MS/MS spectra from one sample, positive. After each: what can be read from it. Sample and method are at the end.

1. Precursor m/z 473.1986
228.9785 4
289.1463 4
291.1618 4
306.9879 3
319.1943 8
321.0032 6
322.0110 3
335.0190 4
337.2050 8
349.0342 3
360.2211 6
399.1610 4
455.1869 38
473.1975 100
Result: No annotation. RT = 17.6 min

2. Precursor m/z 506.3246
86.0969 5 [C5H12N+]
104.1073 59 [C5H14NO+]
184.0732 100 [C5H15NO4P+]
261.9083 4
276.1148 4
276.1231 4
306.9874 4
337.2737 11 [C21H37O3+]
404.3372 4
404.3774 4
473.1592 8
474.1622 5
488.3135 8 [C25H47NO6P+ loss of H2O]
506.3240 13 [precursor]
Result: Lipid: LPC 17:2 (C25H48NO7P, [M+H]+). The chain is known only by its carbons and double bonds. RT = 17.6 min

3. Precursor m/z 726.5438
67.0549 4 [C5H7+]
79.0548 4
81.0705 9 [C6H9+]
93.0703 4
95.0860 9 [C7H11+]
107.0859 3
121.1014 4 [C9H13+]
135.1168 4 [C10H15+]
149.1325 3
294.3157 8 [C20H40N+]
307.2996 4
335.2579 100 [C21H35O3+]
392.2921 23 [C20H43NO4P+]
405.3802 3
Result: Ion formula C41H77NO7P+; adduct and structure open. RT = 17.6 min

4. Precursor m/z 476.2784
62.0608 13 [C2H8NO+]
67.0549 3
81.0705 5 [C6H9+]
93.0702 2
95.0859 5 [C7H11+]
109.1013 4 [C8H13+]
121.1014 3
135.1169 3
155.0101 2
243.2109 3
261.2212 6 [C18H29O+]
304.2634 25 [C20H34NO+]
304.3636 3
335.2579 100 [C21H35O3+]
Result: LPE 18:3, C23H42NO7P, [M+H]+; lysophosphatidylethanolamine by its class-specific fragments. The chain is known only by its carbons and double bonds. RT = 17.6 min

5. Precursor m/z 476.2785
62.0608 12 [C2H8NO+]
81.0705 5 [C6H9+]
93.0703 3
95.0859 3
109.1014 2
121.1013 3
133.0859 4
198.0527 3
215.0669 35
261.2212 6 [C18H29O+]
304.2635 28 [C20H34NO+]
335.2578 100 [C21H35O3+]
406.2387 3
412.1232 2
Result: LPE 18:3, C23H42NO7P, [M+H]+; lysophosphatidylethanolamine by its class-specific fragments. The chain is known only by its carbons and double bonds. RT = 17.7 min

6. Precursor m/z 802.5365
86.0969 28 [C5H12N+]
95.0859 3
99.9812 2
121.1013 3
146.9817 100 [C2H5NaO4P+]
184.0733 10
188.0082 5 [C4H8NNaO4P+]
597.4879 21
619.4694 81
679.9327 3
679.9634 2
743.4617 15 [C41H69NaO8P+ loss of C3H9N]
758.8232 2
802.5346 7 [precursor]
Result: C44H78NNaO8P+; most likely C44H78NO8P as [M+Na]+. No structure assigned. RT = 17.6 min

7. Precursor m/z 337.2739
67.0549 11 [C5H7+]
69.0706 10 [C5H9+]
81.0705 22 [C6H9+]
83.0861 9 [C6H11+]
93.0703 7 [C7H9+]
95.0860 20 [C7H11+]
97.1016 5 [C7H13+]
107.0858 7 [C8H11+]
109.1014 11 [C8H13+]
121.1014 9 [C9H13+]
123.1170 7 [C9H15+]
135.1168 5 [C10H15+]
147.1167 4 [C11H15+]
337.2735 100 [precursor]
Result: Ion formula C21H37O3+; adduct and structure open. Possibly formed in the source. RT = 17.6 min

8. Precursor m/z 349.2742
81.0705 2
133.1013 2
135.1167 2
161.1323 2
175.1480 3
191.1430 2
293.2110 4 [C18H29O3+ loss of C4H8]
303.2680 20 [C21H35O+ loss of CH2O2]
313.2527 3
326.0663 2
331.2630 100 [C22H35O2+ loss of H2O]
349.2732 68 [precursor]
Result: Ion formula C22H37O3+; adduct and structure open. RT = 17.8 min

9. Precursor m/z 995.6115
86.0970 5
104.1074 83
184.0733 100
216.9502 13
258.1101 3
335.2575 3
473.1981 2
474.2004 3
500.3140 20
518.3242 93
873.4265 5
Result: No confident match or formula. RT = 17.6 min

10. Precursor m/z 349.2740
133.1012 2
179.1430 2
191.1429 3
293.2109 2
303.2682 20 [C21H35O+ loss of CH2O2]
326.0661 6
331.2630 100 [C22H35O2+ loss of H2O]
349.2732 29 [precursor]
Result: Ion formula C22H37O3+; adduct and structure open. RT = 17.6 min

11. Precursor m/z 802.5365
81.0705 3
86.0970 31 [C5H12N+]
95.0859 3
109.1014 3
146.9817 100 [C2H5NaO4P+]
164.9921 3
184.0733 9
188.0085 4
304.3762 3
597.4878 24
619.4694 94
680.3414 4
743.4613 22 [C41H69NaO8P+ loss of C3H9N]
802.5357 10 [precursor]
Result: C44H78NNaO8P+; most likely C44H78NO8P as [M+Na]+. No structure assigned. RT = 17.7 min

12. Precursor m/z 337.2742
67.0549 13 [C5H7+]
69.0706 11 [C5H9+]
81.0705 24 [C6H9+]
83.0861 9 [C6H11+]
93.0704 7 [C7H9+]
95.0860 21 [C7H11+]
97.1016 5 [C7H13+]
107.0858 7 [C8H11+]
109.1015 11 [C8H13+]
121.1014 7 [C9H13+]
123.1170 7 [C9H15+]
133.1013 5 [C10H13+]
135.1169 6 [C10H15+]
337.2736 100 [precursor]
Result: Ion formula C21H37O3+; adduct and structure open. RT = 17.8 min

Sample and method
Species: Euploea core
MS platform: Q Exactive
Study design: Untargeted metabolomics of a gut segment (midgut, MG1) from the butterfly Euploea core.
Dataset: Euploeacore ECMG1gutsegment untargeted mzxml
Tags: euploea core
